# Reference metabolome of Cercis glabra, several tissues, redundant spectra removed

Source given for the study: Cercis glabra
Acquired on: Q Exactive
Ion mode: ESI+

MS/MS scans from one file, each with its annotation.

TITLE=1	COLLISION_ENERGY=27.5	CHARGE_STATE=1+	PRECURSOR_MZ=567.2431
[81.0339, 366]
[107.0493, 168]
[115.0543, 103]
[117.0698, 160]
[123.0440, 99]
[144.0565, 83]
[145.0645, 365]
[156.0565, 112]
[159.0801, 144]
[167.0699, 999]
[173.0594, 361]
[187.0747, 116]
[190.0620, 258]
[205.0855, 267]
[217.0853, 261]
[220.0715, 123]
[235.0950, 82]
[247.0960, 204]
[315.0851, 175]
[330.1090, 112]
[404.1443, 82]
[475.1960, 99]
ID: C28H39O12+; most likely C28H38O12 as [M+H]+. No structure assigned.
Fragment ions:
- 81.0339: C5H5O+
- 107.0493: C7H7O+
- 115.0543: C9H7+
- 117.0698: C9H9+
- 123.0440: C7H7O2+
- 145.0645: C10H9O+
- 156.0565: C11H8O+•
- 159.0801: C11H11O+
- 167.0699: C9H11O3+
- 173.0594: C11H9O2+
- 187.0747: C12H11O2+
- 190.0620: C11H10O3+•
- 205.0855: C12H13O3+
- 217.0853: C13H13O3+
- 247.0960: C14H15O4+
- 330.1090: C18H18O6+•
- 475.1960: C25H31O9+ loss of C3H8O3
Structure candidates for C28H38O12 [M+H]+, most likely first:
- COc1cc(C2OCC3C(c4cc(OC)c(OC(CO)CO)c(OC)c4)OCC23)cc(OC)c1OC(CO)CO (in silico): 0.12
- none of these: 0.88

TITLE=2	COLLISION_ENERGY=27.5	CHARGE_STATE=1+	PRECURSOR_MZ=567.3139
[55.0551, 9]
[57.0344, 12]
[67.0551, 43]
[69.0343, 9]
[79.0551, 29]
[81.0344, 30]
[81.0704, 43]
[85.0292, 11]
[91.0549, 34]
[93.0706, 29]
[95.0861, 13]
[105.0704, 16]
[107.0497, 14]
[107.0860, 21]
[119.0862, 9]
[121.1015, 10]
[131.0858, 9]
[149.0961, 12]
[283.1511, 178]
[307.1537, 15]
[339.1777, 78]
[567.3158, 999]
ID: C28H48NaO10+; most likely C28H48O10 as [M+Na]+. No structure assigned.
Fragment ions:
- 55.0551: C4H7+
- 57.0344: C3H5O+
- 67.0551: C5H7+
- 69.0343: C4H5O+
- 79.0551: C6H7+
- 81.0344: C5H5O+
- 81.0704: C6H9+
- 85.0292: C4H5O2+
- 91.0549: C7H7+
- 93.0706: C7H9+
- 95.0861: C7H11+
- 105.0704: C8H9+
- 107.0497: C7H7O+
- 107.0860: C8H11+
- 119.0862: C9H11+
- 121.1015: C9H13+
- 131.0858: C10H11+
- 149.0961: C10H13O+
- 283.1511: C13H24NaO5+
- 307.1537: C17H23O5+
- 339.1777: C16H28NaO6+
- 567.3158: C28H48NaO10+ (precursor)

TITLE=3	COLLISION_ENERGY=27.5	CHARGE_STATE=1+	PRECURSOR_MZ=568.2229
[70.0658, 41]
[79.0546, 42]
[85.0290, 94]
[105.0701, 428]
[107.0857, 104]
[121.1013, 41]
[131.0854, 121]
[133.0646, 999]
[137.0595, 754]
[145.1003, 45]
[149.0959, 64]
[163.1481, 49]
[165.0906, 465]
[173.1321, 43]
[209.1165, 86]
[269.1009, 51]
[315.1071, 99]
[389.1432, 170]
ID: Best ion formula, uncertain: C23H38NO15+.
Fragment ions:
- 79.0546: C6H7+
- 85.0290: C4H5O2+
- 105.0701: C8H9+
- 107.0857: C8H11+
- 121.1013: C9H13+
- 131.0854: C10H11+
- 133.0646: C9H9O+
- 137.0595: C8H9O2+
- 149.0959: C10H13O+
- 163.1481: C12H19+
- 165.0906: C10H13O2+
- 173.1321: C13H17+
- 209.1165: C12H17O3+
- 315.1071: C14H19O8+
- 389.1432: C17H25O10+ loss of C6H13NO5

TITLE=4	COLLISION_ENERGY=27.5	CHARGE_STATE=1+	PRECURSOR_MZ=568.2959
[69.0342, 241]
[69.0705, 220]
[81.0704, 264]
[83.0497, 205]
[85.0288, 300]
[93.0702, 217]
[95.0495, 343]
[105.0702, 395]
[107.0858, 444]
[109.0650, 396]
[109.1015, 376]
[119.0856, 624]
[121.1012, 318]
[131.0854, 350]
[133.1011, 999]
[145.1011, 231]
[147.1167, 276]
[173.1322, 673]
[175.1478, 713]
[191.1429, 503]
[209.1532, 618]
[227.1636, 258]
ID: C25H46NO13+; most likely C25H42O13 as [M+NH4]+. No structure assigned.
Fragment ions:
- 69.0342: C4H5O+
- 69.0705: C5H9+
- 81.0704: C6H9+
- 83.0497: C5H7O+
- 85.0288: C4H5O2+
- 93.0702: C7H9+
- 95.0495: C6H7O+
- 105.0702: C8H9+
- 107.0858: C8H11+
- 109.0650: C7H9O+
- 109.1015: C8H13+
- 119.0856: C9H11+
- 121.1012: C9H13+
- 131.0854: C10H11+
- 133.1011: C10H13+
- 145.1011: C11H13+
- 147.1167: C11H15+
- 173.1322: C13H17+
- 175.1478: C13H19+
- 191.1429: C13H19O+
- 209.1532: C13H21O2+
- 227.1636: C13H23O3+

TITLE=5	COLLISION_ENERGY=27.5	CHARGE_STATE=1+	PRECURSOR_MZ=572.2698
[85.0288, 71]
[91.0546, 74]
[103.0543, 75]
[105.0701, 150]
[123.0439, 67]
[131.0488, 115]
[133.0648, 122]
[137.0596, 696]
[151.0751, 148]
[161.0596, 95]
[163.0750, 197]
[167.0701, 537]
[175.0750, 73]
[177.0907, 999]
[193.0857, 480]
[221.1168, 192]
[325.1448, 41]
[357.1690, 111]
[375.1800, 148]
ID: C27H42NO12+; most likely C27H38O12 as [M+NH4]+. No structure assigned.
Fragment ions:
- 85.0288: C4H5O2+
- 91.0546: C7H7+
- 103.0543: C8H7+
- 105.0701: C8H9+
- 123.0439: C7H7O2+
- 131.0488: C9H7O+
- 133.0648: C9H9O+
- 137.0596: C8H9O2+
- 151.0751: C9H11O2+
- 161.0596: C10H9O2+
- 163.0750: C10H11O2+
- 167.0701: C9H11O3+
- 175.0750: C11H11O2+
- 177.0907: C11H13O2+
- 193.0857: C11H13O3+
- 221.1168: C13H17O3+
- 375.1800: C21H27O6+ loss of C6H15NO6

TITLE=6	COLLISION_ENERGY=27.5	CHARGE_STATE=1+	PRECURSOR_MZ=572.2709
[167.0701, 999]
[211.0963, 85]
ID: C27H42NO12+; most likely C27H38O12 as [M+NH4]+. No structure assigned.
Fragment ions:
- 167.0701: C9H11O3+
- 211.0963: C11H15O4+

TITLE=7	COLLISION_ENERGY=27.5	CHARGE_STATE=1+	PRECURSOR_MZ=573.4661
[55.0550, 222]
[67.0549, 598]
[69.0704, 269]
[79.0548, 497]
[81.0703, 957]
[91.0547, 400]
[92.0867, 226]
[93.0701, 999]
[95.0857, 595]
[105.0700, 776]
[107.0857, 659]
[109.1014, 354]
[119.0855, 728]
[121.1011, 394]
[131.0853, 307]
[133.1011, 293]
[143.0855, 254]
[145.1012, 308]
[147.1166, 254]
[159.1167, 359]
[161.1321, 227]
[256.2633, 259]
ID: The ion is best explained as C40H61O2+.
Fragment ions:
- 55.0550: C4H7+
- 67.0549: C5H7+
- 69.0704: C5H9+
- 79.0548: C6H7+
- 81.0703: C6H9+
- 91.0547: C7H7+
- 93.0701: C7H9+
- 95.0857: C7H11+
- 105.0700: C8H9+
- 107.0857: C8H11+
- 109.1014: C8H13+
- 119.0855: C9H11+
- 121.1011: C9H13+
- 131.0853: C10H11+
- 133.1011: C10H13+
- 143.0855: C11H11+
- 145.1012: C11H13+
- 147.1166: C11H15+
- 159.1167: C12H15+
- 161.1321: C12H17+

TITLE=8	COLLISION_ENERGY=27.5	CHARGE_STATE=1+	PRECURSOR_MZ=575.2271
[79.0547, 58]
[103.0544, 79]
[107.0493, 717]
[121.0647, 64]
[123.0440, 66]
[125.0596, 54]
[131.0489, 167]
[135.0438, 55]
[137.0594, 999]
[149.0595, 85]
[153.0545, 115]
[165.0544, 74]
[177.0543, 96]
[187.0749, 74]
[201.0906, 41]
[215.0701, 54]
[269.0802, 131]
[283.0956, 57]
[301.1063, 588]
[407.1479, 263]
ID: C33H35O9+; most likely C33H34O9 as [M+H]+. No structure assigned.
Fragment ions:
- 79.0547: C6H7+
- 103.0544: C8H7+
- 107.0493: C7H7O+
- 121.0647: C8H9O+
- 123.0440: C7H7O2+
- 125.0596: C7H9O2+
- 131.0489: C9H7O+
- 135.0438: C8H7O2+
- 137.0594: C8H9O2+
- 149.0595: C9H9O2+
- 153.0545: C8H9O3+
- 165.0544: C9H9O3+
- 177.0543: C10H9O3+
- 187.0749: C12H11O2+
- 201.0906: C13H13O2+
- 215.0701: C13H11O3+
- 269.0802: C16H13O4+
- 283.0956: C17H15O4+
- 301.1063: C17H17O5+
- 407.1479: C24H23O6+ loss of C9H12O3
